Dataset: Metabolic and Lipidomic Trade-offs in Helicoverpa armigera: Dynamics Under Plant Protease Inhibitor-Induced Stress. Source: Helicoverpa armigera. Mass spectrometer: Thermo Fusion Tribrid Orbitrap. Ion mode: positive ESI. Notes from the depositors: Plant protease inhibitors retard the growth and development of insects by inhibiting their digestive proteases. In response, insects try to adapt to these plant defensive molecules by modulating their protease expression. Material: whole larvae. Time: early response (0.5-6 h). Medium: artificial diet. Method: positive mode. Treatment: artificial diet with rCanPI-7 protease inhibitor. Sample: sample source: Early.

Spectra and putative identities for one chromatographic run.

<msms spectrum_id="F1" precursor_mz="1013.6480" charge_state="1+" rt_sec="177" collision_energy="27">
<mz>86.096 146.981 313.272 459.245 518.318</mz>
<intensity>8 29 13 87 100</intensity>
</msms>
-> Composition C48H100N2NaO14P2+; not identified further. Class: Glycerophospholipids. (p = 0.99).
Peak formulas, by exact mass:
146.981 C2H5NaO4P+
86.096 C5H12N+

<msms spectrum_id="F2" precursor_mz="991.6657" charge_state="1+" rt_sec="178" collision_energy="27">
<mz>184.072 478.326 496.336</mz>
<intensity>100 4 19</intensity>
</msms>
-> Composition C48H101N2O14P2+; not identified further. (p = 0.99).
Peak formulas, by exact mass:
184.072 C5H15NO4P+

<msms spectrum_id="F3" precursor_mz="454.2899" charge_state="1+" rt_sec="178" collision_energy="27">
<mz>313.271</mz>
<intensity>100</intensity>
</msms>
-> Composition C21H45NO7P+; not identified further. (p = 1.00).
Peak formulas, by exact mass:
313.271 C19H37O3+

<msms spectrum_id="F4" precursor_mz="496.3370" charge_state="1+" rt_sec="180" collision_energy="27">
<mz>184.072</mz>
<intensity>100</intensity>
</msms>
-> Composition C24H51NO7P+; not identified further. Class: Glycerophospholipids. (p = 1.00).
Peak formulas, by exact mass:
184.072 C5H15NO4P+

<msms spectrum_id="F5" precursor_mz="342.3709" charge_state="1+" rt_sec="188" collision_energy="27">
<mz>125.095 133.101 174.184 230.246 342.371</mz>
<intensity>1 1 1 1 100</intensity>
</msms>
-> Composition C22H48NO+; not identified further. (p = 0.96).
Candidates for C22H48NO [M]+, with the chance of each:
dodecyl-(8-hydroxyoctyl)-dimethylazanium, CCCCCCCCCCCC[N+](C)(C)CCCCCCCCO, p=20%
dibutyl-dodecyl-(2-hydroxyethyl)azanium, CCCCCCCCCCCC[N+](CCO)(CCCC)CCCC, p=4%
none of these, p=76%
Peak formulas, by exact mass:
342.371 precursor
230.246 C14H32NO+
174.184 C10H24NO+

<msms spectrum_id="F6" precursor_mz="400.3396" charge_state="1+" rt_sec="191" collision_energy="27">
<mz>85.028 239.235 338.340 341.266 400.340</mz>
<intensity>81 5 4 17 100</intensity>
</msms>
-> acylcarnitine; CAR 16:0; C23H45NO4; [M+H]+.
Peak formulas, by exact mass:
400.340 precursor
341.266 C20H37O4+ loss of C3H9N
338.340 C22H44NO+ loss of CH2O3
239.235 C16H31O+
85.028 C4H5O2+

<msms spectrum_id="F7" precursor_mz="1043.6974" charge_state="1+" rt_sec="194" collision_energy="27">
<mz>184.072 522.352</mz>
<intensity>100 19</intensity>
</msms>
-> Composition C52H105N2O14P2+; not identified further. (p = 0.99).
Peak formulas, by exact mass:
184.072 C5H15NO4P+

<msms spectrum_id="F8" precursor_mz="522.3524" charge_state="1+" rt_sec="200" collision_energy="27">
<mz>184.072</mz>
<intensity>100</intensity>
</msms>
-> Composition C26H53NO7P+; not identified further. (p = 1.00).
Peak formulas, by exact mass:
184.072 C5H15NO4P+

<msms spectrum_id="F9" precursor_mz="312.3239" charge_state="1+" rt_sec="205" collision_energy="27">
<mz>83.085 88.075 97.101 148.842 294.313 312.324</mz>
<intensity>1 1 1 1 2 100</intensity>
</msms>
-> Composition C20H42NO+; not identified further. (p = 1.00).
Candidates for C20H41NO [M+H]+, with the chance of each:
2-[[(Z)-octadec-9-enyl]amino]ethanol, CCCCCCCCC=CCCCCCCCCNCCO, p=27%
none of these, p=73%
Peak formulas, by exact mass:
312.324 precursor
294.313 C20H40N+ loss of H2O
97.101 C7H13+
88.075 C4H10NO+
83.085 C6H11+

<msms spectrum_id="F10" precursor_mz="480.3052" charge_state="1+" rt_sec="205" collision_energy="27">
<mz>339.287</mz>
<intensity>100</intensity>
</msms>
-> Composition C23H47NO7P+; not identified further. Class: Glycerophospholipids. (p = 1.00).
Peak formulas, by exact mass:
339.287 C21H39O3+

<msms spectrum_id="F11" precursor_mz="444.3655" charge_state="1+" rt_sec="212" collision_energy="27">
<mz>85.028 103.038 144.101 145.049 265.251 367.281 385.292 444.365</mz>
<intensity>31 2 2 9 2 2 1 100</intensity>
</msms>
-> Composition C25H50NO5+; not identified further. Class: Fatty Acyls. (p = 1.00).
Peak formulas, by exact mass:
444.365 precursor
385.292 C22H41O5+ loss of C3H9N
367.281 C22H39O4+ loss of C3H11NO
265.251 C18H33O+
145.049 C6H9O4+
144.101 C7H14NO2+
103.038 C4H7O3+
85.028 C4H5O2+

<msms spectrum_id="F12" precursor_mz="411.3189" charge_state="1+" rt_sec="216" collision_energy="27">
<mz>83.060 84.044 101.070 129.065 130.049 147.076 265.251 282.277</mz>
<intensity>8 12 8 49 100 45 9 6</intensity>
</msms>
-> C23H43N2O4+; most likely C23H42N2O4 as [M+H]+. No structure assigned. Class: Carboxylic acids and derivatives. (p = 0.98).
Peak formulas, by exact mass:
282.277 C18H36NO+
265.251 C18H33O+
147.076 C5H11N2O3+
130.049 C5H8NO3+
129.065 C5H9N2O2+
101.070 C4H9N2O+
84.044 C4H6NO+
83.060 C4H7N2+

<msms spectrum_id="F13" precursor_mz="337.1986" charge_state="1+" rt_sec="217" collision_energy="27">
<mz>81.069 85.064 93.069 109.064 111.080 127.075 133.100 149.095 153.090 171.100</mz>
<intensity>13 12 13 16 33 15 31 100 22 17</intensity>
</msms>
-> Composition C19H29O5+; not identified further. May be an in-source fragment. (p = 0.99).
Peak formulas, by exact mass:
171.100 C9H15O3+
153.090 C9H13O2+
149.095 C10H13O+
133.100 C10H13+
127.075 C7H11O2+
111.080 C7H11O+
109.064 C7H9O+
93.069 C7H9+
85.064 C5H9O+
81.069 C6H9+

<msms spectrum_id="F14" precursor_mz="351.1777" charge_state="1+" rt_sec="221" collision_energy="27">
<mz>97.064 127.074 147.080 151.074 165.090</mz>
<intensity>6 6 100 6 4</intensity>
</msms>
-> Composition C19H27O6+; not identified further. (p = 0.99).
Peak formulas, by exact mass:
165.090 C10H13O2+
151.074 C9H11O2+
147.080 C10H11O+
127.074 C7H11O2+
97.064 C6H9O+

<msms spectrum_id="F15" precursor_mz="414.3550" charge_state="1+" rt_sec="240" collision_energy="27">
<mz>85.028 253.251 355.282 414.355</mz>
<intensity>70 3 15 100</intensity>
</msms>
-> Composition C24H48NO4+; not identified further. Class: Fatty Acyls. (p = 1.00).
Peak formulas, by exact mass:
414.355 precursor
355.282 C21H39O4+ loss of C3H9N
253.251 C17H33O+
85.028 C4H5O2+

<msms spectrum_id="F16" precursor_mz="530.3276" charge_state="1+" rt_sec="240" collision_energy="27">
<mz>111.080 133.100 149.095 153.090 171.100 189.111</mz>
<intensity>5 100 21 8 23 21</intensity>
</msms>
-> [M+H]+ of C27H48NO7P. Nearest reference: LPE 22:4; the fit is partial. The chain is known only by its carbons and double bonds. (lysophosphatidylethanolamine).
Peak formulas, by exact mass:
189.111 C9H17O4+
171.100 C9H15O3+
153.090 C9H13O2+
149.095 C10H13O+
133.100 C10H13+
111.080 C7H11O+

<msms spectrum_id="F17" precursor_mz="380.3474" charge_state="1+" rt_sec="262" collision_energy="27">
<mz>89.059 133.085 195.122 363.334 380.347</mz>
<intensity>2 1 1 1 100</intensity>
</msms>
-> Composition C22H47NNaO2+; not identified further. This ion alone may not settle the call. (p = 0.95)

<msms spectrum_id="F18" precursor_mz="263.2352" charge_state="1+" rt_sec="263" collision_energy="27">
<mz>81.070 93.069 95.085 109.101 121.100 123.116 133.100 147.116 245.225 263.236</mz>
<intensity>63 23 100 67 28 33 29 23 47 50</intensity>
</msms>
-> Composition C18H31O+; not identified further. Class: Fatty Acyls. (p = 1.00).
Peak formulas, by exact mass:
263.236 precursor
245.225 C18H29+ loss of H2O
147.116 C11H15+
133.100 C10H13+
123.116 C9H15+
121.100 C9H13+
109.101 C8H13+
95.085 C7H11+
93.069 C7H9+
81.070 C6H9+

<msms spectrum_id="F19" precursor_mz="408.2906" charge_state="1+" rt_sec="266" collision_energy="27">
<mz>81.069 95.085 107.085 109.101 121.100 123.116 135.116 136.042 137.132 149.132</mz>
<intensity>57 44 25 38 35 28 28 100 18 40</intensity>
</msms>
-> C24H42NO2S+; most likely C24H41NO2S as [M+H]+. No structure assigned. Class: Prenol lipids. (p = 0.96).
Candidates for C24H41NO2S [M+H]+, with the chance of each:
COC(=O)C(N)CSCC=C(C)CCC=C(C)CCC=C(C)CCC=C(C)C, p=37%
COC(=O)C(CS)NCC=C(C)CCC=C(C)CCC=C(C)CCC=C(C)C, p=4%
COC(=O)C(N)CSC(C=C(C)CCC=C(C)C)CC=C(C)CCC=C(C)C, p=3%
none of these, p=56%
Peak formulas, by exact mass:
149.132 C11H17+
137.132 C10H17+
136.042 C4H10NO2S+
135.116 C10H15+
123.116 C9H15+
121.100 C9H13+
109.101 C8H13+
107.085 C8H11+
95.085 C7H11+
81.069 C6H9+

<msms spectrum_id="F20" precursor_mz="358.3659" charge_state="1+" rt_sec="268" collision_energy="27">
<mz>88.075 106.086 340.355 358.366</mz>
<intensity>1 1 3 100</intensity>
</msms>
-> Composition C22H48NO2+; not identified further. (p = 1.00).
Peak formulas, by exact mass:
358.366 precursor
340.355 C22H46NO+ loss of H2O

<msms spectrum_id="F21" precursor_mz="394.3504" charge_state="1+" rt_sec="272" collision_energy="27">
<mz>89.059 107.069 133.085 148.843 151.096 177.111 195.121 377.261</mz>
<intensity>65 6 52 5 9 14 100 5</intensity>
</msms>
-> C21H48NO5+; most likely C21H44O5 as [M+NH4]+. No structure assigned. Class: Organooxygen compounds. (p = 0.98).
Candidates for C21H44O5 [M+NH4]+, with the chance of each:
2-[2-[2-(2-tridecoxyethoxy)ethoxy]ethoxy]ethanol, CCCCCCCCCCCCCOCCOCCOCCOCCO, p=13%
2-[2-[2-(2-tridecan-7-yloxyethoxy)ethoxy]ethoxy]ethanol, CCCCCCC(CCCCCC)OCCOCCOCCOCCO, p=6%
CCCCCCCCCCCC(C)OCCOCCOCCOCCO (in silico), p=4%
none of these, p=77%
Peak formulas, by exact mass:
195.121 C8H19O5+
151.096 C6H15O4+
107.069 C4H11O3+

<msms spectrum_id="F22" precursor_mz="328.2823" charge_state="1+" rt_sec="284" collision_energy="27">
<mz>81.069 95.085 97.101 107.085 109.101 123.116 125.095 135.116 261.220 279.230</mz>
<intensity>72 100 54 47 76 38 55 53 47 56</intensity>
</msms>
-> Composition C19H38NO3+; not identified further. (p = 1.00).
Peak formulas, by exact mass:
279.230 C18H31O2+ loss of CH7NO
261.220 C18H29O+ loss of CH9NO2
135.116 C10H15+
125.095 C8H13O+
123.116 C9H15+
109.101 C8H13+
107.085 C8H11+
97.101 C7H13+
95.085 C7H11+
81.069 C6H9+

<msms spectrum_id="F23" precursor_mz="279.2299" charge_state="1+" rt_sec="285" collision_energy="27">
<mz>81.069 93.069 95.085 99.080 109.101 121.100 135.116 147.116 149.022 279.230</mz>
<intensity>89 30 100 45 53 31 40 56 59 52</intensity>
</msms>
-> Composition C18H31O2+; not identified further. (p = 1.00).
Peak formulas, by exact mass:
279.230 precursor
147.116 C11H15+
135.116 C10H15+
121.100 C9H13+
109.101 C8H13+
99.080 C6H11O+
95.085 C7H11+
93.069 C7H9+
81.069 C6H9+

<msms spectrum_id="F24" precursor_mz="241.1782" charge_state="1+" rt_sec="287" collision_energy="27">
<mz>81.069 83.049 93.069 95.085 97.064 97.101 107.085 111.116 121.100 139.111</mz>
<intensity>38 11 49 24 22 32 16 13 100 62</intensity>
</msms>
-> Composition C14H25O3+; not identified further. Class: Fatty Acyls. (p = 0.93).
Peak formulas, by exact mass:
139.111 C9H15O+
121.100 C9H13+
111.116 C8H15+
107.085 C8H11+
97.101 C7H13+
97.064 C6H9O+
95.085 C7H11+
93.069 C7H9+
83.049 C5H7O+
81.069 C6H9+

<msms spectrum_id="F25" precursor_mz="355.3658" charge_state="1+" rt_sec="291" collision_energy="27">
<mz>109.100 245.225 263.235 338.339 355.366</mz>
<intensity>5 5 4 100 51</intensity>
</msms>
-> C22H47N2O+; most likely C22H46N2O as [M+H]+. No structure assigned. (p = 0.99).
Peak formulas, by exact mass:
355.366 precursor
338.339 C22H44NO+ loss of NH3
109.100 C8H13+

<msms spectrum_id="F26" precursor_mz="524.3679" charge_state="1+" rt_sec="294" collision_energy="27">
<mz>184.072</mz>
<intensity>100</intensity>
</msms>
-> Composition C26H55NO7P+; not identified further. (p = 1.00).
Peak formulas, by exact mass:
184.072 C5H15NO4P+

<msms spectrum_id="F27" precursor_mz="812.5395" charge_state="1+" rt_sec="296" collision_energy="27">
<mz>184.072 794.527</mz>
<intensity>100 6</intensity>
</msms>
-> Composition C44H79NO10P+; not identified further. Class: Glycerophospholipids. (p = 0.97).
Peak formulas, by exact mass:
794.527 C44H77NO9P+ loss of H2O
184.072 C5H15NO4P+

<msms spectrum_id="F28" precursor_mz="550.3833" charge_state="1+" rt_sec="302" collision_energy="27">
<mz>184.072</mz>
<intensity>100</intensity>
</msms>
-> Lipid LPC 20:1 (C28H56NO7P, [M+H]+); chains and positions are not fixed. (p = 0.91).
Peak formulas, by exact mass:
184.072 C5H15NO4P+

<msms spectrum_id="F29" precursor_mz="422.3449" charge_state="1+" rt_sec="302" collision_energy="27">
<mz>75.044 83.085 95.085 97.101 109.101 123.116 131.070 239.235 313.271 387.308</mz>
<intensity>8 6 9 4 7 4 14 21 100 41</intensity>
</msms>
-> C22H48NO6+; most likely C22H44O6 as [M+NH4]+. No structure assigned. Class: Glycerolipids. (p = 1.00).
Candidates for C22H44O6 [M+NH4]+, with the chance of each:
[3-(2,3-dihydroxypropoxy)-2-hydroxypropyl] hexadecanoate, CCCCCCCCCCCCCCCC(=O)OCC(O)COCC(O)CO, p=44%
CC(C)CCCCCCCCCCCCC(=O)OCC(O)COCC(O)CO, p=5%
[2-(2,3-dihydroxypropoxy)-3-hydroxypropyl] hexadecanoate, CCCCCCCCCCCCCCCC(=O)OCC(CO)OCC(O)CO, p=4%
CCCCCCCCCCCCCCCC(=O)OC(CO)COCC(O)CO (in silico), p=3%
none of these, p=44%
Peak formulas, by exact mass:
387.308 C22H43O5+ loss of H2O + NH3
313.271 C19H37O3+
131.070 C6H11O3+
123.116 C9H15+
109.101 C8H13+
97.101 C7H13+
95.085 C7H11+
83.085 C6H11+
75.044 C3H7O2+

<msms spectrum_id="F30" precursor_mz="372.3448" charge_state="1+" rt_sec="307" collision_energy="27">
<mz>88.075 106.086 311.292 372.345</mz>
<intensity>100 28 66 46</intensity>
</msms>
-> C22H46NO3+; most likely C22H45NO3 as [M+H]+. No structure assigned. Class: Fatty Acyls. (p = 1.00).
Candidates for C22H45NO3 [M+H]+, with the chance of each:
2-(2-hydroxyethylamino)ethyl octadecanoate, CCCCCCCCCCCCCCCCCC(=O)OCCNCCO, p=19%
N,N-bis(2-hydroxyethyl)octadecanamide, CCCCCCCCCCCCCCCCCC(=O)N(CCO)CCO, p=16%
none of these, p=65%
Peak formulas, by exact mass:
372.345 precursor
311.292 C20H39O2+ loss of C2H7NO
106.086 C4H12NO2+
88.075 C4H10NO+

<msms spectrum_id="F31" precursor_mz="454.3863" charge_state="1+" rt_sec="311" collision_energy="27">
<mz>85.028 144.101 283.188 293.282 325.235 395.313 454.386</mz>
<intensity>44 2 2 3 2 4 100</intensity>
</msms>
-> acylcarnitine; CAR 20:1; C27H51NO4; [M+H]+.
Peak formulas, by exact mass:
454.386 precursor
395.313 C24H43O4+ loss of C3H9N
325.235 C19H33O4+
293.282 C20H37O+
283.188 C16H27O4+
144.101 C7H14NO2+
85.028 C4H5O2+

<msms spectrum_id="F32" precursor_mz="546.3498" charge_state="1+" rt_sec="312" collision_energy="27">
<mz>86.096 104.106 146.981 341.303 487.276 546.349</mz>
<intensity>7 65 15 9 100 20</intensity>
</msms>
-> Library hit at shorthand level: LPC 18:0 | C26H54NO7P | [M+Na]+.
Peak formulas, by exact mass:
546.349 precursor
487.276 C23H45NaO7P+ loss of C3H9N
341.303 C21H41O3+
146.981 C2H5NaO4P+
104.106 C5H14NO+

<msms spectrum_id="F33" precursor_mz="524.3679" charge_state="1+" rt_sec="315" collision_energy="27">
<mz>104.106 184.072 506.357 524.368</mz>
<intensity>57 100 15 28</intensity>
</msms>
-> lysophosphatidylcholine; LPC 18:0; C26H54NO7P; [M+H]+. Branching and the place of the chain on the backbone are not determined.
Peak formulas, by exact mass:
524.368 precursor
506.357 C26H53NO6P+ loss of H2O
184.072 C5H15NO4P+
104.106 C5H14NO+

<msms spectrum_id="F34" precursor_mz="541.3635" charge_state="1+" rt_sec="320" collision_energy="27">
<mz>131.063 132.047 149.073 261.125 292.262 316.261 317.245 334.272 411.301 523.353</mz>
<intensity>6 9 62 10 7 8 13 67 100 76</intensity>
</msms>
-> C29H53N2O5S+; most likely C29H52N2O5S as [M+H]+. No structure assigned. Class: Fatty Acyls. (p = 0.95).
Candidates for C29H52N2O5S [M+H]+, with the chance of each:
CCCCCC=CCC=CCCCCCCCC(=O)SCCNC(=O)CCNC(=O)C(O)C(C)(C)CO (in silico), p=20%
none of these, p=80%
Peak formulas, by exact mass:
523.353 C29H51N2O4S+ loss of H2O
334.272 C21H36NO2+
317.245 C21H33O2+
316.261 C21H34NO+
292.262 C19H34NO+
149.073 C5H13N2OS+
132.047 C5H10NOS+
131.063 C5H11N2S+

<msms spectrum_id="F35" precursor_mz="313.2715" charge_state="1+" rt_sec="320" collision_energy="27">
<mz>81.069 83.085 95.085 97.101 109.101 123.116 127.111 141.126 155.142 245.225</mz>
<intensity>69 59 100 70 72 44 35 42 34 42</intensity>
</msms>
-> Composition C19H37O3+; not identified further. Class: Fatty Acyls. (p = 0.99).
Candidates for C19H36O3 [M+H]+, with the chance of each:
CCCCCCCCC1OC1CCCCCCCC(=O)OC, p=14%
none of these, p=86%
Peak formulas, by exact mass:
245.225 C18H29+ loss of CH8O3
155.142 C10H19O+
141.126 C9H17O+
127.111 C8H15O+
123.116 C9H15+
109.101 C8H13+
97.101 C7H13+
95.085 C7H11+
83.085 C6H11+
81.069 C6H9+

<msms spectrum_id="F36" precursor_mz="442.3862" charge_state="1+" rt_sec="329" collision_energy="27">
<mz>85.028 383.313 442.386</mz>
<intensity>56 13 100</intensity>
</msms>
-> Composition C26H52NO4+; not identified further. Class: Fatty Acyls. (p = 1.00).
Peak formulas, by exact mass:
442.386 precursor
383.313 C23H43O4+ loss of C3H9N
85.028 C4H5O2+

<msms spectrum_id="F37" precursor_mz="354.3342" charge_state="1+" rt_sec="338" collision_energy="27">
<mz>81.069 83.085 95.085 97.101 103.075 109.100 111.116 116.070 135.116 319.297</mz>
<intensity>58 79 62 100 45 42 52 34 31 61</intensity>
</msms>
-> Composition C22H44NO2+; not identified further. (p = 0.96).
Peak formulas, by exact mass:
319.297 C22H39O+ loss of H2O + NH3
135.116 C10H15+
116.070 C5H10NO2+
111.116 C8H15+
109.100 C8H13+
103.075 C5H11O2+
97.101 C7H13+
95.085 C7H11+
83.085 C6H11+
81.069 C6H9+

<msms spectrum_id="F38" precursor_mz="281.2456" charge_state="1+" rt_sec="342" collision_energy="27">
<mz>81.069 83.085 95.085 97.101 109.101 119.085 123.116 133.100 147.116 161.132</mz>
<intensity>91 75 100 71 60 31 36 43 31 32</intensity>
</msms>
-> Composition C18H33O2+; not identified further. Class: Fatty Acyls. (p = 1.00).
Peak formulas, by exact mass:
147.116 C11H15+
133.100 C10H13+
123.116 C9H15+
119.085 C9H11+
109.101 C8H13+
97.101 C7H13+
95.085 C7H11+
83.085 C6H11+
81.069 C6H9+
